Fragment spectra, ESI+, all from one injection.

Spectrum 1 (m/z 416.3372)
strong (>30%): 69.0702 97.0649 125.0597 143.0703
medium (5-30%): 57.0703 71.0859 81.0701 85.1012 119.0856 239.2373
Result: Ion formula C23H46NO5+; adduct and structure open. Likely class: Fatty Acyls. RT 506 s.
Peak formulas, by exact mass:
- 57.0703: C4H9+
- 69.0702: C5H9+
- 71.0859: C5H11+
- 81.0701: C6H9+
- 85.1012: C6H13+
- 97.0649: C6H9O+
- 119.0856: C9H11+
- 125.0597: C7H9O2+
- 143.0703: C7H11O3+
- 239.2373: C16H31O+ (loss of C7H15NO4)

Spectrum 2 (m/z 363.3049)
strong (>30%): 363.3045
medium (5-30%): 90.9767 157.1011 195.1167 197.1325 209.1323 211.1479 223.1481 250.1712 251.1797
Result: Ion formula C27H39+; adduct and structure open. RT 514 s.
Peak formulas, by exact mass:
- 157.1011: C12H13+
- 195.1167: C15H15+ (loss of C12H24)
- 197.1325: C15H17+ (loss of C12H22)
- 209.1323: C16H17+ (loss of C11H22)
- 211.1479: C16H19+ (loss of C11H20)
- 223.1481: C17H19+ (loss of C10H20)
- 250.1712: C19H22+•
- 251.1797: C19H23+ (loss of C8H16)
- 363.3045: C27H39+ (precursor)

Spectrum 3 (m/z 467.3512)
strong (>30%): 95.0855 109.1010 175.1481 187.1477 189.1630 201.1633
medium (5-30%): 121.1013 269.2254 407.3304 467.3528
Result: Ion formula C31H47O3+; adduct and structure open. RT 514 s.
Peak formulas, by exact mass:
- 95.0855: C7H11+
- 109.1010: C8H13+
- 121.1013: C9H13+
- 175.1481: C13H19+
- 187.1477: C14H19+
- 189.1630: C14H21+
- 201.1633: C15H21+
- 269.2254: C20H29+ (loss of C11H18O3)
- 407.3304: C29H43O+ (loss of C2H4O2)
- 467.3528: C31H47O3+ (precursor)

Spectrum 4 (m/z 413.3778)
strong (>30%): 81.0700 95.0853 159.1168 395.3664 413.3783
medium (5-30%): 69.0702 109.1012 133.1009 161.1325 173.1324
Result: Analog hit: 7alpha-Hydroxycholesterol | CC(C)CCCC(C)C1CCC2C3C(O)C=C4CC(O)CCC4(C)C3CCC12C | [M+H-H2O]+ | delta +28.0313 | +C2H4. That gives C29H49O+. RT 515 s.
Peak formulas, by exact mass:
- 69.0702: C5H9+
- 81.0700: C6H9+
- 95.0853: C7H11+
- 109.1012: C8H13+
- 133.1009: C10H13+
- 159.1168: C12H15+
- 161.1325: C12H17+
- 173.1324: C13H17+
- 395.3664: C29H47+ (loss of H2O)
- 413.3783: C29H49O+ (precursor)

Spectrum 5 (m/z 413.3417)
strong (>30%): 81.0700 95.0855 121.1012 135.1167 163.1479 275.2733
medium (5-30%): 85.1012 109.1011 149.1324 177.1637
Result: Ion formula C28H45O2+; adduct and structure open. RT 520 s.
Peak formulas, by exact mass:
- 81.0700: C6H9+
- 85.1012: C6H13+
- 95.0855: C7H11+
- 109.1011: C8H13+
- 121.1012: C9H13+
- 135.1167: C10H15+
- 149.1324: C11H17+
- 163.1479: C12H19+
- 177.1637: C13H21+
- 275.2733: C20H35+ (loss of C8H10O2)

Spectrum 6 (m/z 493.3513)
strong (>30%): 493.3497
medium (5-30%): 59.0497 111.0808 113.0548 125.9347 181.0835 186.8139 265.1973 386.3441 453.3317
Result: Unknown. RT 521 s.

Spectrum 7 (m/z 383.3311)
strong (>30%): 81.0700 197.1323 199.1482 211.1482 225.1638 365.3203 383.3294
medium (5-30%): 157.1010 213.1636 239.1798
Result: Ion formula C27H43O+; adduct and structure open. RT 525 s.
Peak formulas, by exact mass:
- 81.0700: C6H9+
- 157.1010: C12H13+
- 197.1323: C15H17+ (loss of C12H26O)
- 199.1482: C15H19+ (loss of C12H24O)
- 211.1482: C16H19+ (loss of C11H24O)
- 213.1636: C16H21+ (loss of C11H22O)
- 225.1638: C17H21+ (loss of C10H22O)
- 239.1798: C18H23+ (loss of C9H20O)
- 365.3203: C27H41+ (loss of H2O)
- 383.3294: C27H43O+ (precursor)

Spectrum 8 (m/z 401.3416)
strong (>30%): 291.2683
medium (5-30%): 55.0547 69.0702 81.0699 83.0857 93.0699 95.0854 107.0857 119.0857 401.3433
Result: Ion formula C27H45O2+; adduct and structure open. RT 528 s.
Peak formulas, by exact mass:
- 55.0547: C4H7+
- 69.0702: C5H9+
- 81.0699: C6H9+
- 83.0857: C6H11+
- 93.0699: C7H9+
- 95.0854: C7H11+
- 107.0857: C8H11+
- 119.0857: C9H11+
- 291.2683: C20H35O+ (loss of C7H10O)
- 401.3433: C27H45O2+ (precursor)

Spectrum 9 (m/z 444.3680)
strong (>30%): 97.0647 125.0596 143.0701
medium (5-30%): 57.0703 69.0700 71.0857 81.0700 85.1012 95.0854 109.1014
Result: Ion formula C25H50NO5+; adduct and structure open. RT 538 s.
Peak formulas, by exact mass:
- 57.0703: C4H9+
- 69.0700: C5H9+
- 71.0857: C5H11+
- 81.0700: C6H9+
- 85.1012: C6H13+
- 95.0854: C7H11+
- 97.0647: C6H9O+
- 109.1014: C8H13+
- 125.0596: C7H9O2+
- 143.0701: C7H11O3+

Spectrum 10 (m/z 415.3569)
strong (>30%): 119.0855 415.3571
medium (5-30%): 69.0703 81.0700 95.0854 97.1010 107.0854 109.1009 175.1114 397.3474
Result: Ion formula C28H47O2+; adduct and structure open. Likely class: Steroids and steroid derivatives. RT 545 s.
Peak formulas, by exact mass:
- 69.0703: C5H9+
- 81.0700: C6H9+
- 95.0854: C7H11+
- 97.1010: C7H13+
- 107.0854: C8H11+
- 109.1009: C8H13+
- 119.0855: C9H11+
- 175.1114: C12H15O+
- 397.3474: C28H45O+ (loss of H2O)
- 415.3571: C28H47O2+ (precursor)

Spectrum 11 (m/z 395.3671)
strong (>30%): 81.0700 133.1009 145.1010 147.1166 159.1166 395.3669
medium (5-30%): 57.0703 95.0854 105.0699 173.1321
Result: Ion formula C29H47+; adduct and structure open. RT 549 s.
Peak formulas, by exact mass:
- 57.0703: C4H9+
- 81.0700: C6H9+
- 95.0854: C7H11+
- 105.0699: C8H9+
- 133.1009: C10H13+
- 145.1010: C11H13+
- 147.1166: C11H15+
- 159.1166: C12H15+
- 173.1321: C13H17+
- 395.3669: C29H47+ (precursor)

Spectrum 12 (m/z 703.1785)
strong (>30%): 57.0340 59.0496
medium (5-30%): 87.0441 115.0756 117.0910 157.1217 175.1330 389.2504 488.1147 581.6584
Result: The ion is best explained as C29H33F2N2O16+. RT 553 s.
Peak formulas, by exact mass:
- 57.0340: C3H5O+
- 59.0496: C3H7O+
- 87.0441: C4H7O2+
- 115.0756: C6H11O2+
- 117.0910: C6H13O2+
- 157.1217: C9H17O2+
- 175.1330: C9H19O3+

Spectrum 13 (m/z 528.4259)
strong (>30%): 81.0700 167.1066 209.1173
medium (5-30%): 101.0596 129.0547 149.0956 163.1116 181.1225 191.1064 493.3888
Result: Ion formula C30H58NO6+; adduct and structure open. RT 554 s.
Peak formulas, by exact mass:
- 81.0700: C6H9+
- 101.0596: C5H9O2+
- 129.0547: C6H9O3+
- 149.0956: C10H13O+
- 163.1116: C11H15O+
- 167.1066: C10H15O2+
- 181.1225: C11H17O2+
- 191.1064: C12H15O2+
- 209.1173: C12H17O3+
- 493.3888: C30H53O5+ (loss of H2O + NH3)

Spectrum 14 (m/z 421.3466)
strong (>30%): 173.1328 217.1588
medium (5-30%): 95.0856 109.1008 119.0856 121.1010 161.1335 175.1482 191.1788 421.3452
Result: Ion formula C30H45O+; adduct and structure open. Likely class: Prenol lipids. RT 563 s.
Peak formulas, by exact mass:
- 95.0856: C7H11+
- 109.1008: C8H13+
- 119.0856: C9H11+
- 121.1010: C9H13+
- 173.1328: C13H17+
- 175.1482: C13H19+
- 191.1788: C14H23+
- 217.1588: C15H21O+
- 421.3452: C30H45O+ (precursor)

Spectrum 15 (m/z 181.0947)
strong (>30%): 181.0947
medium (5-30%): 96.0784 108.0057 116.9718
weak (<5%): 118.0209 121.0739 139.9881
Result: Ion C7H14N2NaO2+, likely [M+Na]+ of C7H14N2O2; structure open. RT 704 s.
Possible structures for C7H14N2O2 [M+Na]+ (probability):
- N-(diethylcarbamoyl)acetamide, CCN(CC)C(=O)NC(C)=O: 0.28
- none of these: 0.72
Peak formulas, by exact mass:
- 96.0784: C4H11NNa+ (loss of C3H3NO2)
- 108.0057: C3H3NNaO2+ (loss of C4H11N)
- 121.0739: C5H10N2Na+ (loss of C2H4O2)
- 181.0947: C7H14N2NaO2+ (precursor)

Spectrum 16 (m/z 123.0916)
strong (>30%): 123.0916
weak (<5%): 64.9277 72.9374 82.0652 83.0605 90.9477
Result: Ion formula C7H11N2+; adduct and structure open. RT 707 s.
Peak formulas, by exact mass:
- 82.0652: C5H8N+ (loss of C2H3N)
- 83.0605: C4H7N2+ (loss of C3H4)
- 123.0916: C7H11N2+ (precursor)

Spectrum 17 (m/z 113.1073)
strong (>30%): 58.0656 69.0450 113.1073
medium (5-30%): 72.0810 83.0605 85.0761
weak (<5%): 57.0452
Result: Ion C6H13N2+, likely [M+H]+ of C6H12N2; structure open. RT 707 s.
Possible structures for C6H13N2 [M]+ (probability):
- cyanomethyl-ethyl-dimethylazanium, CC[N+](C)(C)CC#N: 0.15
- none of these: 0.85
Peak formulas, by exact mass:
- 58.0656: C3H8N+ (loss of C3H5N)
- 69.0450: C3H5N2+ (loss of C3H8)
- 72.0810: C4H10N+ (loss of C2H3N)
- 83.0605: C4H7N2+ (loss of C2H6)
- 85.0761: C4H9N2+ (loss of C2H4)
- 113.1073: C6H13N2+ (precursor)

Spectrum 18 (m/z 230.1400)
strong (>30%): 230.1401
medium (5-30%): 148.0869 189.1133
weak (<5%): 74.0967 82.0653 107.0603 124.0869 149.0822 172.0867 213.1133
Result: Ion formula C12H16N5+; adduct and structure open. RT 709 s.
Peak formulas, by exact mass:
- 74.0967: C4H12N+ (loss of C8H4N4)
- 82.0653: C5H8N+ (loss of C7H8N4)
- 107.0603: C6H7N2+ (loss of C6H9N3)
- 124.0869: C6H10N3+ (loss of C6H6N2)
- 148.0869: C8H10N3+ (loss of C4H6N2)
- 172.0867: C10H10N3+ (loss of C2H6N2)
- 189.1133: C10H13N4+ (loss of C2H3N)
- 213.1133: C12H13N4+ (loss of NH3)
- 230.1401: C12H16N5+ (precursor)

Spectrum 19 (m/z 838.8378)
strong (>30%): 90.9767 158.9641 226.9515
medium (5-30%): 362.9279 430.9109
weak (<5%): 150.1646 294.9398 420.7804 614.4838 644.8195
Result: No annotation. RT 711 s.

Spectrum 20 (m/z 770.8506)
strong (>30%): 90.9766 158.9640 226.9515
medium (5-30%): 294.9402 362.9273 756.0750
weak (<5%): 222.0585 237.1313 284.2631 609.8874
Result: Not annotated. RT 711 s.

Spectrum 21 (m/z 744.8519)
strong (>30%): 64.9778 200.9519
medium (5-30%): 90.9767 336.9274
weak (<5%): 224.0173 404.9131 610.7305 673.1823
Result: Not annotated. RT 713 s.

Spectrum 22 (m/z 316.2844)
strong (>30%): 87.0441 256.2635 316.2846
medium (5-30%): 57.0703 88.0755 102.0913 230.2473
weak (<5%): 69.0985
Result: Ion C18H38NO3+, likely [M+H]+ of C18H37NO3; structure open. RT 714 s.
Possible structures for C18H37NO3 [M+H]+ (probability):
- 2-[dodecyl(2-hydroxyethyl)amino]ethyl acetate, CCCCCCCCCCCCN(CCO)CCOC(C)=O: 0.57
- none of these: 0.43
Peak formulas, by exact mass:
- 57.0703: C4H9+
- 87.0441: C4H7O2+
- 88.0755: C4H10NO+
- 102.0913: C5H12NO+
- 230.2473: C14H32NO+ (loss of C4H6O2)
- 256.2635: C16H34NO+ (loss of C2H4O2)
- 316.2846: C18H38NO3+ (precursor)

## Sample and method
Source given for the study: environmental samples
MS platform: Q Exactive
Study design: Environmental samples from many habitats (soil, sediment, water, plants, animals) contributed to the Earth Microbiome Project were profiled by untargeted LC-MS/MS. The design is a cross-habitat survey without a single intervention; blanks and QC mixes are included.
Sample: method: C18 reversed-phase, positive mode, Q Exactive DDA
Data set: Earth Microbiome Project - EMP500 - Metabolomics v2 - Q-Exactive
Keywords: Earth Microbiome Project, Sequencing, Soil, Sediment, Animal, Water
